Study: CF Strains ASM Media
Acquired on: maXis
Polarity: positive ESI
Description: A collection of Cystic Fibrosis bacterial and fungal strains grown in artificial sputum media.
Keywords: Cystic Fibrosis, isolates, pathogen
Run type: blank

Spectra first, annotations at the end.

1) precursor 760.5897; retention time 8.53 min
peak 95.0858 / 20 <C7H11+>
peak 97.1025 / 10 <C7H13+>
peak 108.8457 / 7
peak 118.8892 / 9
peak 124.9999 / 8 <C2H6O4P+>
peak 133.9442 / 10
peak 141.1686 / 8
peak 155.0113 / 8 <C3H8O5P+>
peak 155.9308 / 10
peak 184.0476 / 7
peak 184.0721 / 100 <C5H15NO4P+>
peak 184.1018 / 14
peak 185.0792 / 8
peak 185.1036 / 10
peak 185.9863 / 8
peak 210.0770 / 10 <C10H12NO4+>
peak 220.1286 / 7
peak 243.8427 / 8
peak 258.8835 / 7
peak 279.0134 / 7
peak 284.9684 / 10
peak 286.8911 / 10
peak 323.3367 / 7
peak 339.2408 / 7
peak 357.1702 / 10
peak 374.9798 / 8
peak 432.6847 / 8
peak 437.2376 / 7
peak 575.4944 / 7
peak 576.9880 / 7
peak 617.5766 / 7
peak 631.4909 / 10
peak 661.6075 / 21
peak 662.6317 / 9
peak 701.6122 / 7
peak 760.5898 / 26 <C42H83NO8P+ (precursor)>
2) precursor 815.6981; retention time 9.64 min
peak 66.9224 / 7
peak 87.0427 / 6
peak 92.0152 / 5
peak 104.1096 / 4
peak 138.9101 / 5
peak 156.9474 / 5
peak 177.1131 / 5
peak 181.9525 / 5
peak 184.0446 / 6
peak 184.0741 / 100 <C5H15NO4P+>
peak 185.0732 / 7
peak 198.1472 / 4 <C11H20NO2+>
peak 208.0073 / 4
peak 274.1204 / 4
peak 333.2006 / 5
peak 339.2768 / 4
peak 343.9538 / 5
peak 344.7727 / 4
peak 351.2473 / 3
peak 353.2620 / 4
peak 372.2588 / 3
peak 425.2863 / 4
peak 446.9500 / 5
peak 474.6749 / 5
peak 474.9868 / 5
peak 531.2887 / 4
peak 549.3921 / 4
peak 562.3647 / 4
peak 633.5695 / 11 <C36H78N2O4P+>
peak 675.6225 / 12
peak 676.6266 / 4
peak 752.5504 / 4
peak 753.5650 / 4
peak 799.7112 / 4
peak 802.6990 / 3
peak 813.6337 / 3
3) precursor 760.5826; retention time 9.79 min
peak 75.9414 / 6
peak 103.0394 / 6 <C4H7O3+>
peak 118.1077 / 8
peak 125.1018 / 6
peak 145.0897 / 5
peak 146.9658 / 5
peak 153.0914 / 8 <C9H13O2+>
peak 175.1370 / 10
peak 184.0733 / 100 <C5H15NO4P+>
peak 184.1092 / 5 <C6H19NO3P+>
peak 185.0756 / 18
peak 203.1318 / 6
peak 265.2704 / 5
peak 269.1959 / 8
peak 315.1932 / 6
peak 344.7769 / 5
peak 345.0050 / 5
peak 369.2424 / 6
peak 396.1440 / 5
peak 399.2718 / 7
peak 416.3679 / 7
peak 478.4325 / 5
peak 483.3583 / 6 <C28H52O4P+>
peak 488.3050 / 7
peak 545.3734 / 7
peak 551.4950 / 6
peak 617.5521 / 6 <C40H73O4+>
peak 643.0004 / 5
peak 660.5950 / 5 <C42H78NO4+>
peak 662.6320 / 8
peak 699.4795 / 6
peak 743.2051 / 6
peak 743.6298 / 6
peak 757.5093 / 6
peak 758.5164 / 5
peak 760.5887 / 6 <C42H83NO8P+ (precursor)>

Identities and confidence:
1 (760.5897): Level 3: PC 34:1 | C42H82NO8P | [M+H]+.
2 (815.6981): [M+H]+ of SM 42:1;O2, C47H95N2O6P (rule-based lipid annotation). Only the total of carbons and double bonds is known.
3 (760.5826): Fragments are those of a phosphatidylcholine. Mass fits PC 34:1, C42H82NO8P, as [M+H]+.
